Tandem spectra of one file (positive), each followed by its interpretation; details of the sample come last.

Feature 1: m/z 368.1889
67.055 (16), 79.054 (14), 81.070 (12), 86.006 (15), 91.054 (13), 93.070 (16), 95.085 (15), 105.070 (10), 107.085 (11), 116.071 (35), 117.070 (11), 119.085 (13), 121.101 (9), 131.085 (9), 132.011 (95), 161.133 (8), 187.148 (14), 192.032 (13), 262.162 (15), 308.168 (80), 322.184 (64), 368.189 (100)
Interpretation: C19H30NO4S+; most likely C19H29NO4S as [M+H]+. No structure assigned. It comes off at 4.0 min.
Peak assignments: 368.189: precursor; 322.184: C18H28NO2S+; 308.168: C17H26NO2S+; 262.162: C16H24NS+; 192.032: C6H10NO4S+; 187.148: C14H19+; 161.133: C12H17+; 132.011: C4H6NO2S+; 131.085: C10H11+; 121.101: C9H13+; 119.085: C9H11+; 117.070: C9H9+; 116.071: C5H10NO2+; 107.085: C8H11+; 105.070: C8H9+; 95.085: C7H11+; 93.070: C7H9+; 91.054: C7H7+; 86.006: C3H4NS+; 81.070: C6H9+; 79.054: C6H7+; 67.055: C5H7+

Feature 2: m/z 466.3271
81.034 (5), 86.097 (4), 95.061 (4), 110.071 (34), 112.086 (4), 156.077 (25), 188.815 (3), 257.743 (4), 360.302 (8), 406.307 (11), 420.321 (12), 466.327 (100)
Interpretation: C25H44N3O5+; most likely C25H43N3O5 as [M+H]+. No structure assigned. Class: Carboxylic acids and derivatives. It comes off at 4.0 min.
Peak assignments: 466.327: precursor; 420.321: C24H42N3O3+; 406.307: C23H40N3O3+; 156.077: C6H10N3O2+; 112.086: C5H10N3+; 110.071: C5H8N3+; 95.061: C5H7N2+; 86.097: C5H12N+; 81.034: C5H5O+
Chance of each structure for C25H43N3O5 [M+H]+: O=C(O)CCCCCCCCCCCCCCCCCC(=O)NC(Cc1cnc[nH]1)C(=O)O (in silico), p=0.20; other, p=0.80

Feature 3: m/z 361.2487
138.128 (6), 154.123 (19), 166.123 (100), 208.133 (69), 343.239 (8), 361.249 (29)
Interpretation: Ion formula probably C21H33N2O3+. It comes off at 4.1 min.
Peak assignments: 361.249: precursor; 343.239: C21H31N2O2+; 208.133: C12H18NO2+; 166.123: C10H16NO+; 154.123: C9H16NO+; 138.128: C9H16N+

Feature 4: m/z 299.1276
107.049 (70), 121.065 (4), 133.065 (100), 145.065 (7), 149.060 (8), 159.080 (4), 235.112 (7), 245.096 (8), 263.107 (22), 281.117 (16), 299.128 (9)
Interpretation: Level 2: Enterolactone | C18H18O4 | [M+H]+ | O=C1OCC(Cc2cccc(O)c2)C1Cc1cccc(O)c1 No standard was run, so an isomer is possible. Class: Lignans, neolignans and related compounds > Furanoid lignans. It comes off at 3.7 min.
Peak assignments: 299.128: precursor; 281.117: C18H17O3+; 263.107: C18H15O2+; 245.096: C18H13O+; 235.112: C17H15O+; 159.080: C11H11O+; 149.060: C9H9O2+; 145.065: C10H9O+; 133.065: C9H9O+; 121.065: C8H9O+; 107.049: C7H7O+ (*Cc1cccc(O)c1)

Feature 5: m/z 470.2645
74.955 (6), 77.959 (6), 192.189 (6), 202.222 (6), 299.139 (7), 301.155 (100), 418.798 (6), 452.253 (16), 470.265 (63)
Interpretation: The ion is C26H36N3O5+. It comes off at 3.7 min.
Peak assignments: 470.265: precursor; 452.253: C26H34N3O4+; 301.155: C17H21N2O3+; 299.139: C17H19N2O3+

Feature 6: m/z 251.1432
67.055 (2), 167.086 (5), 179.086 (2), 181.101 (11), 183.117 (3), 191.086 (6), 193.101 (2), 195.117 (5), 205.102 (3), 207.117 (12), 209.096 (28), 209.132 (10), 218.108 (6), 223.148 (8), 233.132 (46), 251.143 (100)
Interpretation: The ion is C18H19O+. It comes off at 3.7 min.
Peak assignments: 251.143: precursor; 233.132: C18H17+; 223.148: C17H19+; 218.108: C17H14+•; 209.132: C16H17+; 209.096: C15H13O+; 207.117: C16H15+; 205.102: C16H13+; 195.117: C15H15+; 193.101: C15H13+; 191.086: C15H11+; 183.117: C14H15+; 181.101: C14H13+; 179.086: C14H11+; 167.086: C13H11+; 67.055: C5H7+

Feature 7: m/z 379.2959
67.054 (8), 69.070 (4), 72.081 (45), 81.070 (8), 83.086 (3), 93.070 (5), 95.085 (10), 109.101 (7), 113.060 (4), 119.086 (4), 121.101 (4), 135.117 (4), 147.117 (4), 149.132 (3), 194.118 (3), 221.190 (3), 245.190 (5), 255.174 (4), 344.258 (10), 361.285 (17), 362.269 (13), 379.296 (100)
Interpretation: C22H39N2O3+; most likely C22H38N2O3 as [M+H]+. No structure assigned. It comes off at 3.9 min.
Peak assignments: 379.296: precursor; 362.269: C22H36NO3+; 361.285: C22H37N2O2+; 344.258: C22H34NO2+; 245.190: C17H25O+; 221.190: C15H25O+; 194.118: C11H16NO2+; 149.132: C11H17+; 147.117: C11H15+; 135.117: C10H15+; 121.101: C9H13+; 119.086: C9H11+; 113.060: C6H9O2+; 109.101: C8H13+; 95.085: C7H11+; 93.070: C7H9+; 83.086: C6H11+; 81.070: C6H9+; 72.081: C4H10N+; 69.070: C5H9+; 67.054: C5H7+

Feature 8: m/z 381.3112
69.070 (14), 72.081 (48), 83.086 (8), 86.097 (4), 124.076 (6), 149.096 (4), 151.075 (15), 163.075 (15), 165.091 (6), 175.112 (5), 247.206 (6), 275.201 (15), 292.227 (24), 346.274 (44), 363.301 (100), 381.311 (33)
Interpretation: C22H41N2O3+; most likely C22H40N2O3 as [M+H]+. No structure assigned. It comes off at 4.1 min.
Peak assignments: 381.311: precursor; 363.301: C22H39N2O2+; 346.274: C22H36NO2+; 292.227: C18H30NO2+; 247.206: C17H27O+; 175.112: C12H15O+; 165.091: C10H13O2+; 163.075: C10H11O2+; 151.075: C9H11O2+; 149.096: C10H13O+; 124.076: C7H10NO+; 86.097: C5H12N+; 83.086: C6H11+; 72.081: C4H10N+; 69.070: C5H9+

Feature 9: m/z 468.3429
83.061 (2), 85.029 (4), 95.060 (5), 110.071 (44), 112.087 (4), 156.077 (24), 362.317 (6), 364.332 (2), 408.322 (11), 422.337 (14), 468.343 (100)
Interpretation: Ion formula probably C25H46N3O5+. It comes off at 4.2 min.
Peak assignments: 468.343: precursor; 422.337: C24H44N3O3+; 408.322: C23H42N3O3+; 364.332: C22H42N3O+; 362.317: C22H40N3O+; 156.077: C6H10N3O2+; 112.087: C5H10N3+; 110.071: C5H8N3+; 95.060: C5H7N2+; 85.029: C4H5O2+; 83.061: C4H7N2+

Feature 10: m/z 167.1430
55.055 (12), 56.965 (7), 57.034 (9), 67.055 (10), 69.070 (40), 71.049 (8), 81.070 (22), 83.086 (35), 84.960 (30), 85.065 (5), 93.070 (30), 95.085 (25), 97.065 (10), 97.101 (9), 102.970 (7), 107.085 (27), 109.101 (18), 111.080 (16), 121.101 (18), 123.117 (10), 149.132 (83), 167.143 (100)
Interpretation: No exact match. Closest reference: Citronellic acid, CC(C)=CCCC(C)CC(=O)O ([M+H-H2O]+ 153.1274), shifted by +14.0157 (+CH2). Ion formula C11H19O+. Probably one more CH2 (methylated form or homolog); the site is not known. It comes off at 3.9 min.
Peak assignments: 167.143: precursor; 149.132: C11H17+; 123.117: C9H15+; 121.101: C9H13+; 111.080: C7H11O+; 109.101: C8H13+; 107.085: C8H11+; 97.101: C7H13+; 97.065: C6H9O+; 95.085: C7H11+; 93.070: C7H9+; 85.065: C5H9O+; 83.086: C6H11+; 81.070: C6H9+; 71.049: C4H7O+; 69.070: C5H9+; 67.055: C5H7+; 57.034: C3H5O+; 55.055: C4H7+

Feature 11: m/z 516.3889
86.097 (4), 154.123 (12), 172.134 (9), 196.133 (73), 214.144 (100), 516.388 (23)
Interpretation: Ion formula probably C28H54NO7+. It comes off at 3.7 min.
Peak assignments: 516.388: precursor; 214.144: C11H20NO3+; 196.133: C11H18NO2+; 172.134: C9H18NO2+; 154.123: C9H16NO+; 86.097: C5H12N+

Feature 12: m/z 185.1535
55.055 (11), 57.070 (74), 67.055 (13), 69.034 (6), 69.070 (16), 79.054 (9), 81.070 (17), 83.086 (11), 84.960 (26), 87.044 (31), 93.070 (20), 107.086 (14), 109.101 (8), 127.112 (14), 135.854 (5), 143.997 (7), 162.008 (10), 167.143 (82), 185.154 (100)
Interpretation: The ion is C11H21O2+. It comes off at 3.8 min.
Peak assignments: 185.154: precursor; 167.143: C11H19O+; 127.112: C8H15O+; 109.101: C8H13+; 107.086: C8H11+; 93.070: C7H9+; 87.044: C4H7O2+; 83.086: C6H11+; 81.070: C6H9+; 79.054: C6H7+; 69.070: C5H9+; 69.034: C4H5O+; 67.055: C5H7+; 57.070: C4H9+; 55.055: C4H7+

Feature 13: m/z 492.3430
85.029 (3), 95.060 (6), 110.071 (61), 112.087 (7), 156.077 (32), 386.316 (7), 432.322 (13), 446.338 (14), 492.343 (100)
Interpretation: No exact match. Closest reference: *NC(Cc1ncc[nH]1)C(=O)O with * = one 20:2 acyl chain ([M+H]+ 446.3377), shifted by +46.0055 (+CH2O2). Likely C27H45N3O5, observed as [M+H]+. The link is tentative. It comes off at 4.1 min.
Peak assignments: 492.343: precursor; 446.338: C26H44N3O3+; 156.077: C6H10N3O2+; 112.087: C5H10N3+; 110.071: C5H8N3+; 95.060: C5H7N2+

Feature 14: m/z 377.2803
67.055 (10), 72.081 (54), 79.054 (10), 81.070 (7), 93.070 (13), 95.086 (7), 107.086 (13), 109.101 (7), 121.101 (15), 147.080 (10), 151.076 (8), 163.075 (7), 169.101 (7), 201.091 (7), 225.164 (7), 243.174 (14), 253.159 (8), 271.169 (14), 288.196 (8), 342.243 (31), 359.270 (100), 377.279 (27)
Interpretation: C22H37N2O3+; most likely C22H36N2O3 as [M+H]+. No structure assigned. It comes off at 3.7 min.
Peak assignments: 377.279: precursor; 359.270: C22H35N2O2+; 342.243: C22H32NO2+; 288.196: C18H26NO2+; 243.174: C17H23O+; 201.091: C13H13O2+; 169.101: C13H13+; 163.075: C10H11O2+; 151.076: C9H11O2+; 147.080: C10H11O+; 121.101: C9H13+; 109.101: C8H13+; 107.086: C8H11+; 95.086: C7H11+; 93.070: C7H9+; 81.070: C6H9+; 79.054: C6H7+; 72.081: C4H10N+; 67.055: C5H7+

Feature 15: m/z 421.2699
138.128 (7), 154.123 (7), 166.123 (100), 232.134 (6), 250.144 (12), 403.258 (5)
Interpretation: The ion is C23H37N2O5+. It comes off at 3.9 min.
Peak assignments: 403.258: C23H35N2O4+; 250.144: C14H20NO3+; 232.134: C14H18NO2+; 166.123: C10H16NO+; 154.123: C9H16NO+; 138.128: C9H16N+

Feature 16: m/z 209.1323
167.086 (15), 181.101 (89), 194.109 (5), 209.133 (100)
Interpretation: The ion is C16H17+. It comes off at 3.6 min.
Peak assignments: 209.133: precursor; 181.101: C14H13+; 167.086: C13H11+

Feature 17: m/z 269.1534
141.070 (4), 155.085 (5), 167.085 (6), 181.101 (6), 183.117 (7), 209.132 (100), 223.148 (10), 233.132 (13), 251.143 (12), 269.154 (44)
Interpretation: The ion is C18H21O2+. It comes off at 3.6 min.
Peak assignments: 269.154: precursor; 251.143: C18H19O+; 233.132: C18H17+; 223.148: C17H19+; 209.132: C16H17+; 183.117: C14H15+; 181.101: C14H13+; 167.085: C13H11+; 155.085: C12H11+; 141.070: C11H9+

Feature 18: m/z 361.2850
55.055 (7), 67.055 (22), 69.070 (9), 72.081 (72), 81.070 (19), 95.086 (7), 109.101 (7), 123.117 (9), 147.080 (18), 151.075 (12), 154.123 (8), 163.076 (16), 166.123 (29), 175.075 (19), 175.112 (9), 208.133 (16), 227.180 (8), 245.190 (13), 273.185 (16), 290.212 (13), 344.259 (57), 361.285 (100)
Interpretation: The ion is C22H37N2O2+. It comes off at 3.9 min.
Peak assignments: 361.285: precursor; 344.259: C22H34NO2+; 290.212: C18H28NO2+; 273.185: C18H25O2+; 245.190: C17H25O+; 227.180: C17H23+; 208.133: C12H18NO2+; 175.112: C12H15O+; 175.075: C11H11O2+; 166.123: C10H16NO+; 163.076: C10H11O2+; 154.123: C9H16NO+; 151.075: C9H11O2+; 147.080: C10H11O+; 123.117: C9H15+; 109.101: C8H13+; 95.086: C7H11+; 81.070: C6H9+; 72.081: C4H10N+; 69.070: C5H9+; 67.055: C5H7+; 55.055: C4H7+

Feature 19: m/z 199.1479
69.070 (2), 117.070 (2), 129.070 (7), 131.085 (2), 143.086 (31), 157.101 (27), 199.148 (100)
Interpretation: The ion is C15H19+. It comes off at 3.6 min.
Peak assignments: 199.148: precursor; 157.101: C12H13+; 143.086: C11H11+; 131.085: C10H11+; 129.070: C10H9+; 117.070: C9H9+; 69.070: C5H9+

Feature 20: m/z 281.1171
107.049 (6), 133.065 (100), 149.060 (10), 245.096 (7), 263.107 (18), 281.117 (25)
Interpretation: The ion is C18H17O3+. Class: Furanoid lignans. It comes off at 3.8 min.
Peak assignments: 281.117: precursor; 263.107: C18H15O2+; 245.096: C18H13O+; 149.060: C9H9O2+; 133.065: C9H9O+; 107.049: C7H7O+

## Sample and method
Organism: Homo sapiens
Instrument: Q Exactive
Sample: treatment: Rox diet; material: feces; clinical group: rheumatoid arthritis; time: 14 days after diet start
Title: Pilot Data - Human Rheumatoid arthritis
